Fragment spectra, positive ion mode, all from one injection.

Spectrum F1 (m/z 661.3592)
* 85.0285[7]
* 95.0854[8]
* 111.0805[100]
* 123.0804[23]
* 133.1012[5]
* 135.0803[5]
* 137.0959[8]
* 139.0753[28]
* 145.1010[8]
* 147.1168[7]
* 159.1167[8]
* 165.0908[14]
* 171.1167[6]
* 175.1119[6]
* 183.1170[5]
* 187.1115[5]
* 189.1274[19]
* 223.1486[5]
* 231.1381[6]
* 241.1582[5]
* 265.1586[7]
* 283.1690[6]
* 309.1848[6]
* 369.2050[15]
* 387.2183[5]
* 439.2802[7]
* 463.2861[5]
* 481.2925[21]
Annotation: Composition C36H53O11+; not identified further. Class: Steroids and steroid derivatives. Retention time: 227 s.
Annotated peaks: m/z 369.2050 C23H29O4+ | m/z 309.1848 C21H25O2+ | m/z 283.1690 C19H23O2+ | m/z 265.1586 C19H21O+ | m/z 241.1582 C17H21O+ | m/z 231.1381 C15H19O2+ | m/z 223.1486 C17H19+ | m/z 189.1274 C13H17O+ | m/z 187.1115 C13H15O+ | m/z 183.1170 C14H15+ | m/z 175.1119 C12H15O+ | m/z 171.1167 C13H15+ | m/z 165.0908 C10H13O2+ | m/z 159.1167 C12H15+ | m/z 147.1168 C11H15+ | m/z 145.1010 C11H13+ | m/z 139.0753 C8H11O2+ | m/z 137.0959 C9H13O+ | m/z 135.0803 C9H11O+ | m/z 133.1012 C10H13+ | m/z 123.0804 C8H11O+ | m/z 111.0805 C7H11O+ | m/z 95.0854 C7H11+ | m/z 85.0285 C4H5O2+

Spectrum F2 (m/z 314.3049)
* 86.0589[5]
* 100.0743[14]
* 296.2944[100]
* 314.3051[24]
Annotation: Ion C19H40NO2+, likely [M+H]+ of C19H39NO2; structure open. Retention time: 313 s.
Annotated peaks: m/z 314.3051 precursor | m/z 296.2944 C19H38NO+ loss of H2O

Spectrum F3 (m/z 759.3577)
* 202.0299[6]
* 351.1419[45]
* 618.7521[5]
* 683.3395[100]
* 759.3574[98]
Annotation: Ion C38H56NaO14+, likely [M+Na]+ of C38H56O14; structure open. Class: Steroids and steroid derivatives. Retention time: 197 s.
Annotated peaks: m/z 759.3574 precursor | m/z 683.3395 C36H52NaO11+ loss of C2H4O3 | m/z 351.1419 C16H24NaO7+

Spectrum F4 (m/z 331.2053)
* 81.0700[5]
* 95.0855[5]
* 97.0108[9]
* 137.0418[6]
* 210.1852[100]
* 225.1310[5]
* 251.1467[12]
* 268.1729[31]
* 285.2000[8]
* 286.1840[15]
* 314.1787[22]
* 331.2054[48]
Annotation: Composition C16H31N2O3S+; not identified further. Class: Carboxylic acids and derivatives. Retention time: 188 s.
Annotated peaks: m/z 331.2054 precursor | m/z 314.1787 C16H28NO3S+ loss of NH3 | m/z 286.1840 C15H28NO2S+ loss of CH3NO | m/z 285.2000 C15H29N2OS+ loss of CH2O2 | m/z 268.1729 C15H26NOS+ loss of CH5NO2 | m/z 251.1467 C15H23OS+ loss of CH8N2O2 | m/z 225.1310 C13H21OS+ | m/z 210.1852 C13H24NO+ | m/z 137.0418 C8H9S+ | m/z 97.0108 C5H5S+ | m/z 95.0855 C7H11+ | m/z 81.0700 C6H9+

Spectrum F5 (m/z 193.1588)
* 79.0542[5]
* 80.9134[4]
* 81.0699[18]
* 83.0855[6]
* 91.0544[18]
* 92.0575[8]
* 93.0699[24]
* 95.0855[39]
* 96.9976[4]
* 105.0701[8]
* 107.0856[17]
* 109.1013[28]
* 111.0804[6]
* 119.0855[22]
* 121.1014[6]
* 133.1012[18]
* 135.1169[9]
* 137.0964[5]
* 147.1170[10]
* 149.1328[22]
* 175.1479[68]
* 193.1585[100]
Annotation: Composition C13H21O+; not identified further. May be an in-source fragment. Retention time: 248 s.
Annotated peaks: m/z 193.1585 precursor | m/z 175.1479 C13H19+ loss of H2O | m/z 149.1328 C11H17+ loss of C2H4O | m/z 147.1170 C11H15+ loss of C2H6O | m/z 137.0964 C9H13O+ loss of C4H8 | m/z 135.1169 C10H15+ loss of C3H6O | m/z 133.1012 C10H13+ loss of C3H8O | m/z 121.1014 C9H13+ loss of C4H8O | m/z 119.0855 C9H11+ loss of C4H10O | m/z 111.0804 C7H11O+ loss of C6H10 | m/z 109.1013 C8H13+ loss of C5H8O | m/z 107.0856 C8H11+ loss of C5H10O | m/z 105.0701 C8H9+ loss of C5H12O | m/z 95.0855 C7H11+ loss of C6H10O | m/z 93.0699 C7H9+ | m/z 91.0544 C7H7+ | m/z 83.0855 C6H11+ | m/z 81.0699 C6H9+ | m/z 79.0542 C6H7+

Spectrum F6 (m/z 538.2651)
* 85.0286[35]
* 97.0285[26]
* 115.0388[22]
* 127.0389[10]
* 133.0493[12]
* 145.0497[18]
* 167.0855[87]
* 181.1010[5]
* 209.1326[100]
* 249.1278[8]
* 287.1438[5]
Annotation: Ion C27H40NO10+, likely [M+NH4]+ of C27H36O10; structure open. Retention time: 217 s.
Annotated peaks: m/z 287.1438 C21H19O+ | m/z 249.1278 C18H17O+ | m/z 209.1326 C16H17+ | m/z 181.1010 C14H13+ | m/z 167.0855 C13H11+ | m/z 145.0497 C6H9O4+ | m/z 133.0493 C5H9O4+ | m/z 127.0389 C6H7O3+ | m/z 115.0388 C5H7O3+ | m/z 97.0285 C5H5O2+ | m/z 85.0286 C4H5O2+

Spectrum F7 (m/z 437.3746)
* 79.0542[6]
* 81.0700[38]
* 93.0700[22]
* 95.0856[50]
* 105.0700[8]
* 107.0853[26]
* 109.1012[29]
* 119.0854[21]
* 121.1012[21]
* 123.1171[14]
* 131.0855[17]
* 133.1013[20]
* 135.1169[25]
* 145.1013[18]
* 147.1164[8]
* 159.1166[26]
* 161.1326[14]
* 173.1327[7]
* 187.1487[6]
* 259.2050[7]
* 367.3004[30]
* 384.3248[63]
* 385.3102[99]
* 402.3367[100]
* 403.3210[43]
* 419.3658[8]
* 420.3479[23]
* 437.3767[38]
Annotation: Formula only (level 4): C26H48N2O3, [M+H]+. Retention time: 312 s.
Annotated peaks: m/z 437.3767 precursor | m/z 420.3479 C26H46NO3+ loss of NH3 | m/z 402.3367 C26H44NO2+ loss of H2O + NH3 | m/z 384.3248 C26H42NO+ loss of 2 H2O + NH3 | m/z 187.1487 C14H19+ | m/z 173.1327 C13H17+ | m/z 161.1326 C12H17+ | m/z 159.1166 C12H15+ | m/z 147.1164 C11H15+ | m/z 145.1013 C11H13+ | m/z 135.1169 C10H15+ | m/z 133.1013 C10H13+ | m/z 131.0855 C10H11+ | m/z 123.1171 C9H15+ | m/z 121.1012 C9H13+ | m/z 119.0854 C9H11+ | m/z 109.1012 C8H13+ | m/z 107.0853 C8H11+ | m/z 105.0700 C8H9+ | m/z 95.0856 C7H11+ | m/z 93.0700 C7H9+ | m/z 81.0700 C6H9+ | m/z 79.0542 C6H7+

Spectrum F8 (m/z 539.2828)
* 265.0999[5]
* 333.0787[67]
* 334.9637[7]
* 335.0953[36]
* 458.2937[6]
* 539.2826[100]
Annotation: Ion C26H44NaO10+, likely [M+Na]+ of C26H44O10; structure open. Class: Prenol lipids. Retention time: 254 s.
Structure candidates for C26H44O10 [M+Na]+, most likely first: C=CC(C)(CCC=C(C)CCC=C(C)C)OC1OC(COC2OCC(O)C(O)C2O)C(O)C(O)C1O (in silico) 13% | CC1CCC(C(C)(C)OC2OC(COC3OCC(O)C(O)C3O)C(O)C(O)C2O)CC2=C1CCC2C 11% | not listed 76%
Annotated peaks: m/z 539.2826 precursor | m/z 335.0953 C11H20NaO10+ | m/z 333.0787 C11H18NaO10+

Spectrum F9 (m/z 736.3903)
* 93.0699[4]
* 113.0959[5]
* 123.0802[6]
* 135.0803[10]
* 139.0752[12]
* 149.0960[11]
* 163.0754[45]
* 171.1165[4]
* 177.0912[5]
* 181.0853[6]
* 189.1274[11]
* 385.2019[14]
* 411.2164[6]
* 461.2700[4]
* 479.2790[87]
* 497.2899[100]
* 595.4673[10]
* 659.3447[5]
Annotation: Ion C38H58NO13+, likely [M+NH4]+ of C38H54O13; structure open. Class: Steroids and steroid derivatives. Retention time: 234 s.
Annotated peaks: m/z 659.3447 C36H51O11+ loss of C2H7NO2 | m/z 497.2899 C30H41O6+ | m/z 479.2790 C30H39O5+ | m/z 411.2164 C25H31O5+ | m/z 385.2019 C23H29O5+ | m/z 189.1274 C13H17O+ | m/z 181.0853 C10H13O3+ | m/z 177.0912 C11H13O2+ | m/z 171.1165 C13H15+ | m/z 163.0754 C10H11O2+ | m/z 149.0960 C10H13O+ | m/z 139.0752 C8H11O2+ | m/z 135.0803 C9H11O+ | m/z 123.0802 C8H11O+ | m/z 113.0959 C7H13O+ | m/z 93.0699 C7H9+

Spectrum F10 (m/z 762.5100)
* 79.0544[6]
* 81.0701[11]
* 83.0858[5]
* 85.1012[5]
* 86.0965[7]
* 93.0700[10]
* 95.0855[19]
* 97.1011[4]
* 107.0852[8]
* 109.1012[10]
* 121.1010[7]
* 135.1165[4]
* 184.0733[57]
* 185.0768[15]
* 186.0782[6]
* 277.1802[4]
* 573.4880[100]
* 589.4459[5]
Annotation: Level 4: C43H73NO8P+. Retention time: 313 s.
Annotated peaks: m/z 573.4880 C37H65O4+ | m/z 277.1802 C17H25O3+ | m/z 184.0733 C5H15NO4P+ | m/z 135.1165 C10H15+ | m/z 121.1010 C9H13+ | m/z 109.1012 C8H13+ | m/z 107.0852 C8H11+ | m/z 97.1011 C7H13+ | m/z 95.0855 C7H11+ | m/z 93.0700 C7H9+ | m/z 86.0965 C5H12N+ | m/z 85.1012 C6H13+ | m/z 83.0858 C6H11+ | m/z 81.0701 C6H9+ | m/z 79.0544 C6H7+

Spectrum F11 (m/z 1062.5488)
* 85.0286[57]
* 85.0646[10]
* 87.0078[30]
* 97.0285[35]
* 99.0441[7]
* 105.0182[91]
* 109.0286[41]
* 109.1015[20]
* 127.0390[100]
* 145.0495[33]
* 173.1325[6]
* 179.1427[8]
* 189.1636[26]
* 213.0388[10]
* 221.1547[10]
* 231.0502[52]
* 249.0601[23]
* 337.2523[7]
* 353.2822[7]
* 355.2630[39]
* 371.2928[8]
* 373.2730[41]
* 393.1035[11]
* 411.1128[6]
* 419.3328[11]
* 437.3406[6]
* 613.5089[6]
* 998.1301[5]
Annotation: Ion C51H84NO22+, likely [M+NH4]+ of C51H80O22; structure open. Class: Prenol lipids. Retention time: 214 s.
Annotated peaks: m/z 437.3406 C30H45O2+ | m/z 411.1128 C15H23O13+ | m/z 393.1035 C15H21O12+ | m/z 373.2730 C24H37O3+ | m/z 355.2630 C24H35O2+ | m/z 337.2523 C24H33O+ | m/z 249.0601 C9H13O8+ | m/z 231.0502 C9H11O7+ | m/z 213.0388 C9H9O6+ | m/z 189.1636 C14H21+ | m/z 179.1427 C12H19O+ | m/z 173.1325 C13H17+ | m/z 145.0495 C6H9O4+ | m/z 127.0390 C6H7O3+ | m/z 109.1015 C8H13+ | m/z 109.0286 C6H5O2+ | m/z 105.0182 C3H5O4+ | m/z 99.0441 C5H7O2+ | m/z 97.0285 C5H5O2+ | m/z 87.0078 C3H3O3+ | m/z 85.0646 C5H9O+ | m/z 85.0286 C4H5O2+

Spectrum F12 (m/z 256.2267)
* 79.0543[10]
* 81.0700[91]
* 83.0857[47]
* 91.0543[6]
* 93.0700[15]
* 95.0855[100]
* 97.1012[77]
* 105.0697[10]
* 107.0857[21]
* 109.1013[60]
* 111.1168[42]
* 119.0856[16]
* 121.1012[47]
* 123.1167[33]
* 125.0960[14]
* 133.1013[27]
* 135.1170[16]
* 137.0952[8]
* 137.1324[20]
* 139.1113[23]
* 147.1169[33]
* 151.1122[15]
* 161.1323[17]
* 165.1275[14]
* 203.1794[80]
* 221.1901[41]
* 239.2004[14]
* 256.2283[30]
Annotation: Composition C15H30NO2+; not identified further. Retention time: 290 s.
Annotated peaks: m/z 256.2283 precursor | m/z 239.2004 C15H27O2+ loss of NH3 | m/z 221.1901 C15H25O+ loss of H2O + NH3 | m/z 203.1794 C15H23+ loss of 2 H2O + NH3 | m/z 161.1323 C12H17+ loss of C3H13NO2 | m/z 139.1113 C9H15O+ | m/z 137.1324 C10H17+ | m/z 137.0952 C9H13O+ | m/z 135.1170 C10H15+ | m/z 133.1013 C10H13+ | m/z 125.0960 C8H13O+ | m/z 123.1167 C9H15+ | m/z 121.1012 C9H13+ | m/z 119.0856 C9H11+ | m/z 111.1168 C8H15+ | m/z 109.1013 C8H13+ | m/z 107.0857 C8H11+ | m/z 105.0697 C8H9+ | m/z 97.1012 C7H13+ | m/z 95.0855 C7H11+ | m/z 93.0700 C7H9+ | m/z 91.0543 C7H7+ | m/z 83.0857 C6H11+ | m/z 81.0700 C6H9+ | m/z 79.0543 C6H7+

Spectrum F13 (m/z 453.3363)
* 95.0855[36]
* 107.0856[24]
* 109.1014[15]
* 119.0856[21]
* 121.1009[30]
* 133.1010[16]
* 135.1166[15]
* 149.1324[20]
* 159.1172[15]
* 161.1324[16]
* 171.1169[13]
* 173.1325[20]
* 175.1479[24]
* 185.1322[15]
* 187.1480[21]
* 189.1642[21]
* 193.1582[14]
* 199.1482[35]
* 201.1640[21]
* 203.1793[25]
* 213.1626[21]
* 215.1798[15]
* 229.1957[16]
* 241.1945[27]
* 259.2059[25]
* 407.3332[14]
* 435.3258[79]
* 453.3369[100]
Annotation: Composition C30H45O3+; not identified further. Retention time: 327 s.
Annotated peaks: m/z 453.3369 precursor | m/z 435.3258 C30H43O2+ loss of H2O | m/z 259.2059 C18H27O+ | m/z 241.1945 C18H25+ | m/z 229.1957 C17H25+ | m/z 215.1798 C16H23+ | m/z 203.1793 C15H23+ | m/z 201.1640 C15H21+ | m/z 199.1482 C15H19+ | m/z 193.1582 C13H21O+ | m/z 189.1642 C14H21+ | m/z 187.1480 C14H19+ | m/z 185.1322 C14H17+ | m/z 175.1479 C13H19+ | m/z 173.1325 C13H17+ | m/z 171.1169 C13H15+ | m/z 161.1324 C12H17+ | m/z 159.1172 C12H15+ | m/z 149.1324 C11H17+ | m/z 135.1166 C10H15+ | m/z 133.1010 C10H13+ | m/z 121.1009 C9H13+ | m/z 119.0856 C9H11+ | m/z 109.1014 C8H13+ | m/z 107.0856 C8H11+ | m/z 95.0855 C7H11+

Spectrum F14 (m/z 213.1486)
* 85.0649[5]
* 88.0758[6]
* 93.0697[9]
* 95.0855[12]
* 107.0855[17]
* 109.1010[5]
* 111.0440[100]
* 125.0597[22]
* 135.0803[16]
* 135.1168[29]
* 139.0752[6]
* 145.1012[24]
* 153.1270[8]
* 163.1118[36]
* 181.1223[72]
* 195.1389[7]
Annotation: Composition C12H21O3+; not identified further. Retention time: 295 s.
Annotated peaks: m/z 195.1389 C12H19O2+ loss of H2O | m/z 181.1223 C11H17O2+ loss of CH4O | m/z 163.1118 C11H15O+ loss of CH6O2 | m/z 153.1270 C10H17O+ loss of C2H4O2 | m/z 145.1012 C11H13+ loss of CH8O3 | m/z 139.0752 C8H11O2+ loss of C4H10O | m/z 135.1168 C10H15+ loss of C2H6O3 | m/z 135.0803 C9H11O+ loss of C3H10O2 | m/z 125.0597 C7H9O2+ loss of C5H12O | m/z 111.0440 C6H7O2+ | m/z 109.1010 C8H13+ | m/z 107.0855 C8H11+ | m/z 95.0855 C7H11+ | m/z 93.0697 C7H9+ | m/z 85.0649 C5H9O+

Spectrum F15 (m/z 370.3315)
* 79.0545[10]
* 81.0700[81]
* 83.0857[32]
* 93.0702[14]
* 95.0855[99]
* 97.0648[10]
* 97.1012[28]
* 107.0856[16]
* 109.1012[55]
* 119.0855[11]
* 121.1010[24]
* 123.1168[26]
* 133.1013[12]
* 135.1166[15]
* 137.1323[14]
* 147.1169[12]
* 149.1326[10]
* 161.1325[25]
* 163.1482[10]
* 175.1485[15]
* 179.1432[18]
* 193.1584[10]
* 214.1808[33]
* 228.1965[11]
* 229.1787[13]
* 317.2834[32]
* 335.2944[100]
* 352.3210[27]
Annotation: Composition C22H44NO3+; not identified further. Retention time: 317 s.
Annotated peaks: m/z 352.3210 C22H42NO2+ loss of H2O | m/z 335.2944 C22H39O2+ loss of H2O + NH3 | m/z 317.2834 C22H37O+ loss of 2 H2O + NH3 | m/z 228.1965 C13H26NO2+ | m/z 214.1808 C12H24NO2+ | m/z 193.1584 C13H21O+ | m/z 179.1432 C12H19O+ | m/z 175.1485 C13H19+ | m/z 163.1482 C12H19+ | m/z 161.1325 C12H17+ | m/z 149.1326 C11H17+ | m/z 147.1169 C11H15+ | m/z 137.1323 C10H17+ | m/z 135.1166 C10H15+ | m/z 133.1013 C10H13+ | m/z 123.1168 C9H15+ | m/z 121.1010 C9H13+ | m/z 119.0855 C9H11+ | m/z 109.1012 C8H13+ | m/z 107.0856 C8H11+ | m/z 97.1012 C7H13+ | m/z 97.0648 C6H9O+ | m/z 95.0855 C7H11+ | m/z 93.0702 C7H9+ | m/z 83.0857 C6H11+ | m/z 81.0700 C6H9+ | m/z 79.0545 C6H7+

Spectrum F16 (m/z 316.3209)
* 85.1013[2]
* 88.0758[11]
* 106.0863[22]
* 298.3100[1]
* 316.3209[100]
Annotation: Composition C19H42NO2+; not identified further. Retention time: 306 s.
Annotated peaks: m/z 316.3209 precursor | m/z 298.3100 C19H40NO+ loss of H2O | m/z 85.1013 C6H13+

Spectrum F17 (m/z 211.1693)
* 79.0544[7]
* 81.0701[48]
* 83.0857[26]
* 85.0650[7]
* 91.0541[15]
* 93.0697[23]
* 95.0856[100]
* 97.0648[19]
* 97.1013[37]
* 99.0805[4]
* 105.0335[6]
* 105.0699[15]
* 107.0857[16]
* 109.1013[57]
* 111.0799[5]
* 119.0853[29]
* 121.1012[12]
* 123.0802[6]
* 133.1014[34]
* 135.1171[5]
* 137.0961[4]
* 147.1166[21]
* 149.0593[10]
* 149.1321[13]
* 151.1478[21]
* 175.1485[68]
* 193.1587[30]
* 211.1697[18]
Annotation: Composition C13H23O2+; not identified further. Retention time: 248 s.
Annotated peaks: m/z 211.1697 precursor | m/z 193.1587 C13H21O+ loss of H2O | m/z 175.1485 C13H19+ loss of 2 H2O | m/z 151.1478 C11H19+ loss of C2H4O2 | m/z 149.1321 C11H17+ loss of C2H6O2 | m/z 147.1166 C11H15+ loss of C2H8O2 | m/z 137.0961 C9H13O+ loss of C4H10O | m/z 135.1171 C10H15+ loss of C3H8O2 | m/z 133.1014 C10H13+ loss of C3H10O2 | m/z 123.0802 C8H11O+ loss of C5H12O | m/z 121.1012 C9H13+ loss of C4H10O2 | m/z 111.0799 C7H11O+ | m/z 109.1013 C8H13+ | m/z 107.0857 C8H11+ | m/z 105.0699 C8H9+ | m/z 99.0805 C6H11O+ | m/z 97.1013 C7H13+ | m/z 97.0648 C6H9O+ | m/z 95.0856 C7H11+ | m/z 93.0697 C7H9+ | m/z 91.0541 C7H7+ | m/z 85.0650 C5H9O+ | m/z 83.0857 C6H11+ | m/z 81.0701 C6H9+ | m/z 79.0544 C6H7+

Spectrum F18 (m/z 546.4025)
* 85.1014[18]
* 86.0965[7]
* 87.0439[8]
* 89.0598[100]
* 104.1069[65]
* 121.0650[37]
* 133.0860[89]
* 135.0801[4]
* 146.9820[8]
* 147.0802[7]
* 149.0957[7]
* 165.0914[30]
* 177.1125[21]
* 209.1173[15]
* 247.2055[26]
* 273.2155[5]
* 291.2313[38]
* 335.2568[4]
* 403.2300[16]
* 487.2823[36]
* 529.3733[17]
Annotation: Composition C29H56NO8+; not identified further. Class: Phenol ethers. Retention time: 323 s.
Annotated peaks: m/z 529.3733 C29H53O8+ loss of NH3 | m/z 291.2313 C19H31O2+ | m/z 247.2055 C17H27O+ | m/z 209.1173 C12H17O3+ | m/z 165.0914 C10H13O2+ | m/z 149.0957 C10H13O+ | m/z 147.0802 C10H11O+ | m/z 135.0801 C9H11O+ | m/z 121.0650 C8H9O+ | m/z 87.0439 C4H7O2+ | m/z 85.1014 C6H13+

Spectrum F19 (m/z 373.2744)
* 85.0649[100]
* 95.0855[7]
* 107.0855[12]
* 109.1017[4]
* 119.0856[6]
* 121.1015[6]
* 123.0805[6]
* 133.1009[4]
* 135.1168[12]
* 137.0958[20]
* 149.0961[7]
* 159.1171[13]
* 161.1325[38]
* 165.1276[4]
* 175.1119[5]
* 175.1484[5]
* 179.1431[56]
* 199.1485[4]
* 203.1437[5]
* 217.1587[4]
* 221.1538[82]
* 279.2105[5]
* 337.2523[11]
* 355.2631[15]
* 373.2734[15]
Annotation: Composition C24H37O3+; not identified further. Class: Steroids and steroid derivatives. Retention time: 190 s.
Annotated peaks: m/z 373.2734 precursor | m/z 355.2631 C24H35O2+ loss of H2O | m/z 337.2523 C24H33O+ loss of 2 H2O | m/z 279.2105 C21H27+ loss of C3H10O3 | m/z 221.1538 C14H21O2+ | m/z 217.1587 C15H21O+ | m/z 203.1437 C14H19O+ | m/z 199.1485 C15H19+ | m/z 179.1431 C12H19O+ | m/z 175.1484 C13H19+ | m/z 175.1119 C12H15O+ | m/z 165.1276 C11H17O+ | m/z 161.1325 C12H17+ | m/z 159.1171 C12H15+ | m/z 149.0961 C10H13O+ | m/z 137.0958 C9H13O+ | m/z 135.1168 C10H15+ | m/z 133.1009 C10H13+ | m/z 123.0805 C8H11O+ | m/z 121.1015 C9H13+ | m/z 119.0856 C9H11+ | m/z 109.1017 C8H13+ | m/z 107.0855 C8H11+ | m/z 95.0855 C7H11+ | m/z 85.0649 C5H9O+

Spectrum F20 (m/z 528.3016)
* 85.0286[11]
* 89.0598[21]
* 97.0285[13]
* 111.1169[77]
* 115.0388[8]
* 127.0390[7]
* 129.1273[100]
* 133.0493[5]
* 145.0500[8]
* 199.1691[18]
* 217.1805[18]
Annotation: Ion C23H46NO12+, likely [M+NH4]+ of C23H42O12; structure open. Class: Fatty Acyls. Retention time: 202 s.
Annotated peaks: m/z 217.1805 C12H25O3+ | m/z 199.1691 C12H23O2+ | m/z 145.0500 C6H9O4+ | m/z 133.0493 C5H9O4+ | m/z 129.1273 C8H17O+ | m/z 127.0390 C6H7O3+ | m/z 115.0388 C5H7O3+ | m/z 111.1169 C8H15+ | m/z 97.0285 C5H5O2+ | m/z 89.0598 C4H9O2+ | m/z 85.0286 C4H5O2+

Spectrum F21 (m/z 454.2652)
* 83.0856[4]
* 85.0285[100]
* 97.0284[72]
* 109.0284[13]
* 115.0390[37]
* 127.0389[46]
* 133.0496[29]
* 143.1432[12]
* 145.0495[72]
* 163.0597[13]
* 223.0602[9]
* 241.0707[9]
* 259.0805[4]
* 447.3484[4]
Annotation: Ion C20H40NO10+, likely [M+NH4]+ of C20H36O10; structure open. Retention time: 191 s.
Annotated peaks: m/z 241.0707 C11H13O6+ | m/z 223.0602 C11H11O5+ | m/z 163.0597 C6H11O5+ | m/z 145.0495 C6H9O4+ | m/z 143.1432 C9H19O+ | m/z 133.0496 C5H9O4+ | m/z 127.0389 C6H7O3+ | m/z 115.0390 C5H7O3+ | m/z 109.0284 C6H5O2+ | m/z 97.0284 C5H5O2+ | m/z 85.0285 C4H5O2+ | m/z 83.0856 C6H11+

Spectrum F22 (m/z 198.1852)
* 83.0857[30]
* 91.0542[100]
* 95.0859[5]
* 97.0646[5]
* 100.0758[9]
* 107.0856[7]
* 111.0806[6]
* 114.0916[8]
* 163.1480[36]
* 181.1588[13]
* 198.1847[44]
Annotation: Composition C12H24NO+; not identified further. Retention time: 207 s.
Annotated peaks: m/z 198.1847 precursor | m/z 181.1588 C12H21O+ loss of NH3 | m/z 163.1480 C12H19+ loss of H2O + NH3 | m/z 114.0916 C6H12NO+ loss of C6H12 | m/z 111.0806 C7H11O+ loss of C5H13N | m/z 107.0856 C8H11+ loss of C4H13NO | m/z 100.0758 C5H10NO+ loss of C7H14 | m/z 97.0646 C6H9O+ | m/z 95.0859 C7H11+ | m/z 91.0542 C7H7+ | m/z 83.0857 C6H11+

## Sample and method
Source: Cucumis melo
Acquired on: Q Exactive
Preparation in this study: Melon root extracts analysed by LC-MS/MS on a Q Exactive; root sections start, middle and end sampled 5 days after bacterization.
Sample metadata: time: 5 days; treatment: Bacillus velezensis FZB42; material: root, middle section
Data set: bacterized roots
Keywords: Bacterized melon roots
Accession: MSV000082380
